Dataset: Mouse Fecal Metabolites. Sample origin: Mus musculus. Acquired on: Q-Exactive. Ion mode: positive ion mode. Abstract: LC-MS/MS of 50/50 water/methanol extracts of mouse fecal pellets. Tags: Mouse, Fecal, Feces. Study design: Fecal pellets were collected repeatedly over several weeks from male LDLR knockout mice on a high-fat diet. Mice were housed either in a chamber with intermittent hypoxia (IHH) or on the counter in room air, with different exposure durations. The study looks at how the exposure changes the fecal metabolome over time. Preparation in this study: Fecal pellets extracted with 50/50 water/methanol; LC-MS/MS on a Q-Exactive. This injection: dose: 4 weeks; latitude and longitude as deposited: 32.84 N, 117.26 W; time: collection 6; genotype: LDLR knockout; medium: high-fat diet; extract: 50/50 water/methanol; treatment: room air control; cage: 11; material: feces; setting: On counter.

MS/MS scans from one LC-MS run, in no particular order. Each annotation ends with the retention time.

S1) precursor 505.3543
81.0700 [44%](C6H9+)  95.0855 [53%](C7H11+)  107.0854 [47%](C8H11+)  109.1012 [49%](C8H13+)  119.0855 [49%](C9H11+)  121.1026 [51%]  135.1167 [57%](C10H15+)  189.1637 [45%](C14H21+)  355.2624 [100%](C24H35O2+)  373.2727 [60%](C24H37O3+)
S2) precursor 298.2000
57.0339 [38%](C3H5O+)  93.0698 [32%](C7H9+)  107.0855 [35%](C8H11+)  145.1012 [41%](C11H13+)  147.1168 [40%](C11H15+)  149.1324 [100%](C11H17+)  187.1482 [25%](C14H19+)  205.1587 [53%](C14H21O+ loss of C2H7NO3)  223.1690 [46%](C14H23O2+ loss of C2H5NO2)  298.1986 [26%](C16H28NO4+ precursor)
S3) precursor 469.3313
89.0596 [29%]  95.0854 [35%](C7H11+)  119.0856 [30%](C9H11+)  121.1011 [26%](C9H13+)  161.1322 [32%](C12H17+)  175.1480 [22%](C13H19+)  187.1481 [40%](C14H19+)  189.1638 [100%](C14H21+)  201.1638 [24%](C15H21+)  423.3254 [24%](C29H43O2+ loss of CH2O2)
S4) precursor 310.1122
60.0451 [27%](C2H6NO+)  112.0399 [15%](C5H6NO2+)  121.0286 [90%](C7H5O2+)  167.0340 [61%](C8H7O4+)  172.0622 [27%]  178.0517 [17%]  179.0359 [32%]  197.0473 [31%]  274.0914 [100%](C11H16NO7+ loss of 2 H2O)  288.9288 [24%]
S5) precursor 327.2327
81.0699 [31%](C6H9+)  93.0697 [28%](C7H9+)  95.0855 [40%](C7H11+)  107.0855 [27%](C8H11+)  147.1187 [24%]  159.1189 [31%]  253.1945 [76%](C19H25+ loss of C3H6O2)  254.1987 [26%]  283.1689 [33%](C19H23O2+ loss of C3H8)  327.2309 [100%](C22H31O2+ precursor)
S6) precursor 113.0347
56.9652 [4%]  68.0498 [4%]  70.0290 [32%](C3H4NO+ loss of HNCO)  70.0654 [20%]  72.9373 [14%]  90.9476 [7%]  95.0239 [4%](C4H3N2O+ loss of H2O)  96.0079 [21%](C4H2NO2+ loss of NH3)  110.0181 [5%]  113.0345 [100%](C4H5N2O2+ precursor)
S7) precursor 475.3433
95.0856 [80%](C7H11+)  119.0855 [88%](C9H11+)  121.1013 [76%](C9H13+)  133.1014 [68%](C10H13+)  145.1010 [70%](C11H13+)  147.1168 [93%](C11H15+)  159.1169 [78%](C12H15+)  187.1483 [65%](C14H19+)  421.3099 [67%]  439.3214 [100%]

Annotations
S1 (505.3543): Ion C30H49O6+, likely [M+H]+ of C30H48O6; structure open. Likely class: Prenol lipids. Retention time: 273 s.
Chance of each structure for C30H48O6 [M+H]+: 0.11 Myrianthic acid, CC1CCC2(C(=O)O)CCC3(C)C(=CCC4C5(C)CC(O)C(O)C(C)(CO)C5CCC43C)C2C1(C)O; 0.03 1,2,3,19-Tetrahydroxyurs-12-en-28-oic acid, CC1CCC2(C(=O)O)CCC3(C)C(=CCC4C5(C)C(O)C(O)C(O)C(C)(C)C5CCC43C)C2C1(C)O; 0.86 something else
S2 (298.2000): Composition C16H28NO4+; not identified further. Retention time: 230 s.
S3 (469.3313): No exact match. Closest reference: 3-Hydroxy-11-ursen-28,13-olide, CC1CCC23CCC4(C)C5(C)CCC6C(C)(C)C(O)CCC6(C)C5C=CC4(OC2=O)C3C1C ([M+H-H2O]+ 437.3414), shifted by +31.9898 (+O2). That gives C30H45O4+. The link is tentative. Retention time: 326 s.
S4 (310.1122): C11H19NO9, seen as [M+H]+. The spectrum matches N-acetylneuraminate, CC(=O)NC1C(O)CC(O)(C(=O)O)OC1C(O)C(O)CO (MSI level 2). Isomers are not excluded. Retention time: 539 s.
S5 (327.2327): Composition C22H31O2+; not identified further. Retention time: 214 s.
S6 (113.0347): Ion C4H5N2O2+, likely [M+H]+ of C4H4N2O2; structure open. Retention time: 29 s.
Chance of each structure for C4H4N2O2 [M+H]+: 0.50 Uracil, O=c1cc[nH]c(=O)[nH]1; 0.03 4-iminooxazin-3-one, N=c1cco[nH]c1=O; 0.47 something else
S7 (475.3433): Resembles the [M+H]+ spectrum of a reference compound (CC(C(O)C=CC(C)(C)O)C1CCC2(C)C3C(=O)C=C4C(CCC(O)C4(C)C)C3(C)CCC12C, m/z 473.3625); the precursor differs by +O -CH2. Ion C29H47O5+, neutral C29H46O5. The scaffold is a hypothesis. Retention time: 223 s.
